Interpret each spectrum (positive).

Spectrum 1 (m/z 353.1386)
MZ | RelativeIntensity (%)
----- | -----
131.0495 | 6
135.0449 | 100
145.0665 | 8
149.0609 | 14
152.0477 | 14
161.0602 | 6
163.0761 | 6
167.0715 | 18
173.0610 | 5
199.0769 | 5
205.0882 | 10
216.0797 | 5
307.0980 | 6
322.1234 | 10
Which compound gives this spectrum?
The ion is C21H21O5+. Estimated probability 0.99. Eluted at 8.4 min.
Peaks: 131.0495 C9H7O+; 135.0449 C8H7O2+; 152.0477 C8H8O3+•; 161.0602 C10H9O2+; 163.0761 C10H11O2+

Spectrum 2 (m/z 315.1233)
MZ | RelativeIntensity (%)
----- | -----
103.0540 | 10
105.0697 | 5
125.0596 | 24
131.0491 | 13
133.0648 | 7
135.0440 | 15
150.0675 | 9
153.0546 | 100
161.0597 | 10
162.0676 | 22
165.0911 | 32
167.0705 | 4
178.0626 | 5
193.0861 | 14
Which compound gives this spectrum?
Ion C18H19O5+, likely [M+H]+ of C18H18O5; structure open. Estimated probability 0.77. Eluted at 8.5 min.
Ranked candidates for C18H18O5 [M+H]+: COc1cc2c(cc1OC)C(C)C(c1ccc3c(c1)OCO3)O2 (in silico) (0.14); COC1=CC2(C)C(=CC1=O)OC(c1ccc3c(c1)OCO3)C2C (0.04); COC1=CC(=O)C2(C)C(C1=O)C(C)C2c1ccc2c(c1)OCO2 (0.04); other (0.78)
Peaks: 103.0540 C8H7+; 105.0697 C8H9+; 125.0596 C7H9O2+; 131.0491 C9H7O+; 133.0648 C9H9O+; 135.0440 C8H7O2+; 153.0546 C8H9O3+; 161.0597 C10H9O2+; 162.0676 C10H10O2+•; 165.0911 C10H13O2+; 167.0705 C9H11O3+; 193.0861 C11H13O3+

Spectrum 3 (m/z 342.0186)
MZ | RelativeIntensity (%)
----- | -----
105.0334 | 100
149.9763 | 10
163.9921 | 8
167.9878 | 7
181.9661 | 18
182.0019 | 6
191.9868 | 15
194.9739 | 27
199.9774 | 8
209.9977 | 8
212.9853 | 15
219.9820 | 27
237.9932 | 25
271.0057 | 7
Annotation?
Unknown. Eluted at 8.5 min.

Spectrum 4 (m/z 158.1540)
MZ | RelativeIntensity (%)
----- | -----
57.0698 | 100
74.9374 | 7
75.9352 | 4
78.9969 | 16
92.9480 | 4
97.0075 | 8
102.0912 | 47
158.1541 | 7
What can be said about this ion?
Ion C9H20NO+, likely [M+H]+ of C9H19NO; structure open. Estimated probability 0.96. Eluted at 8.5 min.
Ranked candidates for C9H19NO [M+H]+: N,N-dibutylformamide, CCCCN(C=O)CCCC (0.31); other (0.69)
Peaks: 57.0698 C4H9+; 102.0912 C5H12NO+ (C4H8 lost); 158.1541 precursor

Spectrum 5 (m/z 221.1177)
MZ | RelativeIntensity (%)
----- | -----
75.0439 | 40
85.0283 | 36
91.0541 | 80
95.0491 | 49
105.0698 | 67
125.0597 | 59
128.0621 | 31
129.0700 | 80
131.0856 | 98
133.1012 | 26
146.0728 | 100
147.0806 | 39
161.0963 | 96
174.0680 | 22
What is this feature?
The ion is C13H17O3+. Estimated probability 0.99. Eluted at 8.6 min.
Peaks: 75.0439 C3H7O2+; 85.0283 C4H5O2+; 91.0541 C7H7+; 95.0491 C6H7O+; 105.0698 C8H9+; 125.0597 C7H9O2+ (C6H8O lost); 128.0621 C10H8+•; 129.0700 C10H9+ (C3H8O3 lost); 131.0856 C10H11+ (C3H6O3 lost); 133.1012 C10H13+ (C3H4O3 lost); 146.0728 C10H10O+•; 147.0806 C10H11O+ (C3H6O2 lost); 161.0963 C11H13O+ (C2H4O2 lost); 174.0680 C11H10O2+•

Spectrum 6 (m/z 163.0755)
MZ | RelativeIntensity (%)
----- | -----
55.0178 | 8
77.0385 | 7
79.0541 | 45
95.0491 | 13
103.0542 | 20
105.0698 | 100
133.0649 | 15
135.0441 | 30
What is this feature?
The ion is C10H11O2+. Estimated probability 1.00. Eluted at 8.6 min.
Peaks: 55.0178 C3H3O+; 77.0385 C6H5+ (C4H6O2 lost); 79.0541 C6H7+ (C4H4O2 lost); 95.0491 C6H7O+ (C4H4O lost); 103.0542 C8H7+ (C2H4O2 lost); 105.0698 C8H9+ (C2H2O2 lost); 133.0649 C9H9O+ (CH2O lost); 135.0441 C8H7O2+ (C2H4 lost)

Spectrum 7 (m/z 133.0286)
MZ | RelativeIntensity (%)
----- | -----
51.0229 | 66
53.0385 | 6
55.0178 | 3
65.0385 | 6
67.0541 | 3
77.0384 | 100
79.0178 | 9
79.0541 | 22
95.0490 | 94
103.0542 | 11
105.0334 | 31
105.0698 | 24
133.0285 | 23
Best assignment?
The ion is C8H5O2+. Estimated probability 0.96. Eluted at 8.6 min.
Ranked candidates: bicyclo[4.2.0]octa-1(6),3,7-triene-2,5-dione, O=c1ccc(=O)c2ccc1=2 as [M+H]+ (0.15); pentalene-1,6-dione, O=c1ccc2ccc(=O)c1=2 as [M+H]+ (0.13); 2-carboxybenzaldehyde, O=Cc1ccccc1C(=O)O as [M+H-H2O]+ (0.04); pentalene-1,4-dione, O=c1ccc2c(=O)ccc1=2 as [M+H]+ (0.03); other (0.65)
Peaks: 51.0229 C4H3+ (C4H2O2 lost); 77.0384 C6H5+ (C2O2 lost); 79.0178 C5H3O+ (C3H2O lost); 105.0334 C7H5O+ (CO lost); 133.0285 precursor

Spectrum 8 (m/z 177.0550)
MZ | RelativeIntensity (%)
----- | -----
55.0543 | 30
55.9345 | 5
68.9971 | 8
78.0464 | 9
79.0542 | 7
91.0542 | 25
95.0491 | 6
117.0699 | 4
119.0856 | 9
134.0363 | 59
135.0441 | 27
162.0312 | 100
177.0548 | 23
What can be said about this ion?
The ion is C10H9O3+. Possibly formed in the source. Estimated probability 1.00. Eluted at 8.6 min.
Peaks: 68.9971 C3HO2+; 79.0542 C6H7+ (C4H2O3 lost); 91.0542 C7H7+ (C3H2O3 lost); 95.0491 C6H7O+ (C4H2O2 lost); 134.0363 C8H6O2+•; 135.0441 C8H7O2+ (C2H2O lost); 162.0312 C9H6O3+•; 177.0548 precursor

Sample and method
Organism or sample type: Piper
Acquired on: Orbitrap ID-X
Preparation in this study: Leaf tissue extracted with ethanol/water (75:25); LC-HRMS on Orbitrap ID-X, dd-MS2 acquisition, 1 uL injection.
Sample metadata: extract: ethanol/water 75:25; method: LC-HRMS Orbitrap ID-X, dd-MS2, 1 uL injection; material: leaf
Project: Piper Plants LC-HRMS Screening
Tags: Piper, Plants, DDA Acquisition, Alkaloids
